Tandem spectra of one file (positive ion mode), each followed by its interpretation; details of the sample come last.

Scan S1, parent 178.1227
88.022	4
91.054	13	C7H7+
97.991	5
116.002	6
119.049	45	C8H7O+
120.054	5
135.045	2
150.055	4
161.060	4
178.123	100	C11H16NO+ precursor
Result: Composition C11H16NO+; not identified further. (p = 1.00). tR 5.8 min.

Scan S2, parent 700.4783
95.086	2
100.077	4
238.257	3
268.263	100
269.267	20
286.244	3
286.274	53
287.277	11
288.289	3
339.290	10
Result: Unassigned. tR 5.4 min.

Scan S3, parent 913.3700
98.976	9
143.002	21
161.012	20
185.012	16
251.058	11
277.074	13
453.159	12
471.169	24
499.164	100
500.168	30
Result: Not annotated. tR 5.3 min.

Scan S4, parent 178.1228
88.022	3
91.054	14	C7H7+
97.991	4
116.002	5
119.049	44	C8H7O+
120.052	6
121.066	2
150.055	3
161.060	4
178.123	100	C11H16NO+ precursor
Result: Composition C11H16NO+; not identified further. (p = 1.00). tR 5.9 min.

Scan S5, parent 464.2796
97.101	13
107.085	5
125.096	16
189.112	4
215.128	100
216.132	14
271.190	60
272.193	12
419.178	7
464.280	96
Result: Unassigned. tR 5.5 min.

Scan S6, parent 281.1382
83.049	11	C5H7O+
85.028	10	C4H5O2+
91.039	6	C3H7O3+
107.086	51	C8H11+
111.044	9	C6H7O2+
119.085	8	C9H11+
129.055	9	C6H9O3+
135.080	100	C9H11O+
136.084	12
147.065	7	C6H11O4+
Result: Composition C15H21O5+; not identified further. (p = 0.99). tR 5.1 min.
Ranked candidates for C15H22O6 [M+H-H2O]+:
- Cc1ccc(C2OC(CO)C(O)C(C(O)CO)O2)cc1C, p=9%
- Cc1ccc(C2OCC(O)C(C(O)C(O)CO)O2)c(C)c1, p=5%
- something else, p=86%

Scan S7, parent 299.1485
83.049	26	C5H7O+
85.029	21	C4H5O2+
103.039	9	C4H7O3+
107.086	52	C8H11+
111.044	27	C6H7O2+
129.055	45	C6H9O3+
135.080	100	C9H11O+
136.084	13
147.065	23	C6H11O4+
165.076	14	C6H13O5+
Result: C15H23O6+; most likely C15H22O6 as [M+H]+. No structure assigned. (p = 0.98). tR 5.2 min.
Ranked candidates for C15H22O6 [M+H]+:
- Cc1ccc(C2OCC(O)C(C(O)C(O)CO)O2)cc1C, p=9%
- Cc1ccc(C2OC(CO)C(O)C(C(O)CO)O2)cc1C, p=8%
- Cc1ccc(C2OCC(O)C(C(O)C(O)CO)O2)c(C)c1, p=6%
- something else, p=77%

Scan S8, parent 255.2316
81.070	73	C6H9+
83.086	84	C6H11+
85.101	52	C6H13+
95.086	100	C7H11+
97.101	76	C7H13+
107.085	64	C8H11+
109.101	65	C8H13+
121.101	62	C9H13+
135.117	67	C10H15+
219.211	75	C16H27+
Result: Composition C16H31O2+; not identified further. Class: Fatty Acyls. (p = 1.00). tR 5.8 min.

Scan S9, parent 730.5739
85.101	23	C6H13+
95.086	20	C7H11+
97.101	18	C7H13+
318.300	25	C18H40NO3+
339.290	100	C21H39O3+
340.294	31
392.292	26
437.194	20
589.556	50	C39H73O3+
590.560	26	C35H77NO3P+
Result: Composition C41H81NO7P+; not identified further. Class: Glycerophospholipids. (p = 0.99). tR 5.4 min.

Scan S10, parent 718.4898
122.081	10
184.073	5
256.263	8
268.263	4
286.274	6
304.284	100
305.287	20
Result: Unknown. tR 5.2 min.

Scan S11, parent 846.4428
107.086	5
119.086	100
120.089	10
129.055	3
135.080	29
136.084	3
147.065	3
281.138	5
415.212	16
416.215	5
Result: Not annotated. tR 5.2 min.

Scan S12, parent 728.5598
81.070	32	C6H9+
83.086	27	C6H11+
95.086	44	C7H11+
97.101	22	C7H13+
109.101	20	C8H13+
337.273	100	C21H37O3+
338.277	22
339.290	95	C21H39O3+
392.292	44	C20H43NO4P+
589.557	38	C39H73O3+
Result: Composition C41H79NO7P+; not identified further. Class: Glycerophospholipids. (p = 0.99). tR 5.8 min.

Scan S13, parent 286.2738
86.060	7	C4H8NO+
88.076	6	C4H10NO+
100.076	15	C5H10NO+
106.086	3
118.086	2
226.253	12	C15H32N+
268.263	100	C17H34NO+
269.267	24
270.276	2
286.274	41	C17H36NO2+ precursor
Result: Composition C17H36NO2+; not identified further. (p = 1.00). tR 5.4 min.

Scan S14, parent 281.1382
83.049	4
85.028	4	C4H5O2+
107.086	23	C8H11+
113.060	4
119.087	4
129.054	4
133.065	100	C9H9O+
134.068	13
135.080	41	C9H11O+
136.084	4
Result: Composition C15H21O5+; not identified further. (p = 0.99). tR 5.6 min.

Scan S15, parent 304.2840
85.101	3	C6H13+
86.060	3	C4H8NO+
88.076	6	C4H10NO+
118.086	5	C5H12NO2+
122.081	23	C4H12NO3+
256.263	28	C16H34NO+
257.267	6
268.263	2	C17H34NO+
286.274	3	C17H36NO2+
304.284	100	C17H38NO3+ precursor
Result: Composition C17H38NO3+; not identified further. Class: Organonitrogen compounds. (p = 1.00). tR 5.2 min.

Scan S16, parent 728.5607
81.070	39	C6H9+
83.086	30	C6H11+
95.086	36	C7H11+
97.101	25	C7H13+
316.320	58	C19H42NO2+
337.273	99	C21H37O3+
338.277	25
339.289	100	C21H39O3+
392.292	40	C20H43NO4P+
589.555	36	C39H73O3+
Result: Composition C41H79NO7P+; not identified further. Class: Glycerophospholipids. (p = 0.97). tR 5.9 min.

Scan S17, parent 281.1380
83.049	10	C5H7O+
85.029	10	C4H5O2+
107.086	48	C8H11+
111.044	10	C6H7O2+
119.086	8	C9H11+
129.055	9	C6H9O3+
133.065	31	C9H9O+
135.080	100	C9H11O+
136.084	12
147.065	8	C6H11O4+
Result: Composition C15H21O5+; not identified further. (p = 0.99). tR 5.5 min.
Ranked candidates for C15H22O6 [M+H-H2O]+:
- Cc1ccc(C2OC(CO)C(O)C(C(O)CO)O2)cc1C, p=9%
- Cc1ccc(C2OCC(O)C(C(O)C(O)CO)O2)c(C)c1, p=5%
- something else, p=86%

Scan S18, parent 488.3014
75.100	5
83.050	2
107.086	4	C8H11+
119.086	100	C9H11+
120.090	10
135.080	20	C9H11O+
281.138	3
392.102	4
415.211	5	C24H31O6+
448.173	3
Result: Composition C28H42NO6+; not identified further. (p = 0.96). tR 5.1 min.

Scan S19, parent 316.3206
85.101	2	C6H13+
88.076	15
89.079	1
106.086	27
107.090	1
117.055	1
255.231	1
298.309	1	C19H40NO+
316.321	100	C19H42NO2+ precursor
Result: Composition C19H42NO2+; not identified further. (p = 1.00). tR 5.8 min.

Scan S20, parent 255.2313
81.070	97	C6H9+
83.086	100	C6H11+
95.086	82	C7H11+
97.101	96	C7H13+
107.085	59	C8H11+
109.101	69	C8H13+
121.101	73	C9H13+
135.117	86	C10H15+
149.132	77
219.211	79	C16H27+
Result: Composition C16H31O2+; not identified further. Class: Fatty Acyls. (p = 1.00). tR 6.0 min.

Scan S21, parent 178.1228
88.022	4
91.054	11	C7H7+
97.991	5
116.002	5
119.049	42	C8H7O+
120.052	5
135.046	2
150.055	3
161.060	4
178.123	100	C11H16NO+ precursor
Result: Composition C11H16NO+; not identified further. (p = 1.00). tR 5.7 min.

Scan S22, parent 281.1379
83.049	10	C5H7O+
85.029	11	C4H5O2+
91.039	6	C3H7O3+
107.086	49	C8H11+
111.044	9	C6H7O2+
119.086	7	C9H11+
129.055	9	C6H9O3+
135.080	100	C9H11O+
136.084	12
147.065	7	C6H11O4+
Result: Composition C15H21O5+; not identified further. (p = 0.99). tR 5.2 min.
Ranked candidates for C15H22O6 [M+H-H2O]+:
- Cc1ccc(C2OC(CO)C(O)C(C(O)CO)O2)cc1C, p=9%
- Cc1ccc(C2OCC(O)C(C(O)C(O)CO)O2)c(C)c1, p=5%
- something else, p=86%

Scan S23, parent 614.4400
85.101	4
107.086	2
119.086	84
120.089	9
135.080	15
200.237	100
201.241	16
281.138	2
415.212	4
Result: Not annotated. tR 5.4 min.

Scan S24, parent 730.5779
81.070	24	C6H9+
83.086	22	C6H11+
85.101	23	C6H13+
95.086	33	C7H11+
184.073	25	C5H15NO4P+
339.289	100	C21H39O3+
340.293	29
392.293	24
589.555	46	C39H73O3+
590.560	26	C35H77NO3P+
Result: Composition C41H81NO7P+; not identified further. Class: Glycerophospholipids. (p = 0.99). tR 5.8 min.

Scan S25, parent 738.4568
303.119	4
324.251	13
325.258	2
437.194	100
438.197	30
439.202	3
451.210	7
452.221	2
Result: Unknown. tR 5.6 min.

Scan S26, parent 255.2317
81.070	77	C6H9+
83.086	100	C6H11+
95.086	89	C7H11+
97.101	77	C7H13+
107.085	50	C8H11+
109.101	64	C8H13+
121.101	63	C9H13+
135.117	75	C10H15+
149.133	59
219.211	71	C16H27+
Result: Composition C16H31O2+; not identified further. Class: Fatty Acyls. (p = 1.00). tR 5.9 min.

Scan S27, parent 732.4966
86.097	9	C5H12N+
184.073	81	C5H15NO4P+
282.279	16	C18H36NO+
300.289	17	C18H38NO2+
318.265	5	C17H36NO4+
318.300	100	C18H40NO3+
319.304	20
340.294	4
437.194	5
591.572	5
Result: Level 3: PC O-34:8 | C42H70NO7P | [M+H]+. tR 5.6 min.

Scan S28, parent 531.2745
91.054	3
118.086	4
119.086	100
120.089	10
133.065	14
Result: Unknown. tR 5.2 min.

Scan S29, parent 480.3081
81.070	8	C6H9+
83.086	9	C6H11+
95.086	10	C7H11+
97.101	8	C7H13+
109.101	6	C8H13+
121.101	6	C9H13+
135.117	4	C10H15+
339.250	4
339.289	100	C21H39O3+
340.293	27
Result: Fragments are those of a lysophosphatidylethanolamine. Mass fits LPE 18:1, C23H46NO7P, as [M+H]+. Double-bond position and branching are not determined. tR 5.7 min.

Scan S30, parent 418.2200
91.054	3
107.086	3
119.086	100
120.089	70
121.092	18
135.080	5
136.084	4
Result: No confident match or formula. tR 5.2 min.

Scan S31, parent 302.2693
88.076	58	C4H10NO+
106.086	100	C4H12NO2+
107.090	5
116.071	3
122.081	7
241.216	20	C15H29O2+
242.220	5
256.263	25
284.258	3	C17H34NO2+
302.268	22	C17H36NO3+ precursor
Result: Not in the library, but it fragments like Lauryl diethanolamide (CCCCCCCCCCCC(=O)N(CCO)CCO) offset by +14.0157 = +CH2. Likely C17H35NO3, observed as [M+H]+. The link is tentative. tR 5.6 min.

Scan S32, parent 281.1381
83.049	10	C5H7O+
85.029	11	C4H5O2+
91.039	6	C3H7O3+
107.086	50	C8H11+
111.044	10	C6H7O2+
119.086	7	C9H11+
129.055	10	C6H9O3+
135.080	100	C9H11O+
136.084	12
147.065	8	C6H11O4+
Result: Composition C15H21O5+; not identified further. (p = 0.99). tR 5.3 min.
Ranked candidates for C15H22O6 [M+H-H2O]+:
- Cc1ccc(C2OC(CO)C(O)C(C(O)CO)O2)cc1C, p=9%
- Cc1ccc(C2OCC(O)C(C(O)C(O)CO)O2)c(C)c1, p=5%
- something else, p=86%

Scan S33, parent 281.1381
83.049	10	C5H7O+
85.029	10	C4H5O2+
107.086	48	C8H11+
111.044	8	C6H7O2+
119.086	7	C9H11+
129.055	9	C6H9O3+
133.065	42	C9H9O+
135.080	100	C9H11O+
136.084	12
147.065	8	C6H11O4+
Result: Composition C15H21O5+; not identified further. (p = 0.99). tR 5.4 min.
Ranked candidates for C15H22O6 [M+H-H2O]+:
- Cc1ccc(C2OC(CO)C(O)C(C(O)CO)O2)cc1C, p=9%
- Cc1ccc(C2OCC(O)C(C(O)C(O)CO)O2)c(C)c1, p=5%
- something else, p=86%

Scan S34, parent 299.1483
83.049	28	C5H7O+
85.029	21	C4H5O2+
103.039	9	C4H7O3+
107.086	51	C8H11+
111.044	27	C6H7O2+
129.055	47	C6H9O3+
135.080	100	C9H11O+
136.084	13
147.065	24	C6H11O4+
165.076	16	C6H13O5+
Result: C15H23O6+; most likely C15H22O6 as [M+H]+. No structure assigned. (p = 0.97). tR 5.3 min.
Ranked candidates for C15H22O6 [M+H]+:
- Cc1ccc(C2OCC(O)C(C(O)C(O)CO)O2)cc1C, p=9%
- Cc1ccc(C2OC(CO)C(O)C(C(O)CO)O2)cc1C, p=8%
- Cc1ccc(C2OCC(O)C(C(O)C(O)CO)O2)c(C)c1, p=6%
- something else, p=77%

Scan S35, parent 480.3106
81.070	8	C6H9+
83.086	9	C6H11+
95.086	10	C7H11+
97.101	8	C7H13+
109.101	5	C8H13+
121.101	6	C9H13+
215.128	14	C11H19O4+
271.190	10	C15H27O4+
339.290	100	C21H39O3+
340.293	28
Result: [M+H]+ of LPE 18:1, C23H46NO7P (rule-based lipid annotation). Double-bond position and branching are not determined. tR 5.2 min.

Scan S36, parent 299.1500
83.049	24	C5H7O+
85.029	21	C4H5O2+
107.086	52	C8H11+
111.044	26	C6H7O2+
129.055	43	C6H9O3+
135.080	100	C9H11O+
147.065	22	C6H11O4+
165.076	12	C6H13O5+
280.263	15
282.279	21
Result: C15H23O6+; most likely C15H22O6 as [M+H]+. No structure assigned. (p = 0.95). tR 5.5 min.
Ranked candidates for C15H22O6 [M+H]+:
- Cc1ccc(C2OCC(O)C(C(O)C(O)CO)O2)cc1C, p=9%
- Cc1ccc(C2OC(CO)C(O)C(C(O)CO)O2)cc1C, p=8%
- Cc1ccc(C2OCC(O)C(C(O)C(O)CO)O2)c(C)c1, p=6%
- something else, p=77%

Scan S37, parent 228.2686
81.071	4
85.101	53	C6H13+
95.086	7
99.009	5
109.101	16
151.041	6
163.943	4
173.118	6
181.954	5
228.268	100	C15H34N+ precursor
Result: Composition C15H34N+; not identified further. (p = 1.00). tR 5.9 min.

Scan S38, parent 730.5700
81.070	24	C6H9+
83.086	30	C6H11+
85.101	25	C6H13+
95.085	26	C7H11+
184.074	22	C5H15NO4P+
339.290	100	C21H39O3+
340.293	30
392.293	33
589.555	52	C39H73O3+
590.559	27
Result: Composition C41H81NO7P+; not identified further. Class: Glycerophospholipids. (p = 0.99). tR 5.7 min.

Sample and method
Listed for the study as a whole: Homo sapiens, Propionibacterium acnes
Acquired on: Q Exactive
Preparation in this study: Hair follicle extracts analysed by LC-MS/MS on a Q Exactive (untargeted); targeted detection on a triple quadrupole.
Dataset: hair follicles propimycin detection
Keywords: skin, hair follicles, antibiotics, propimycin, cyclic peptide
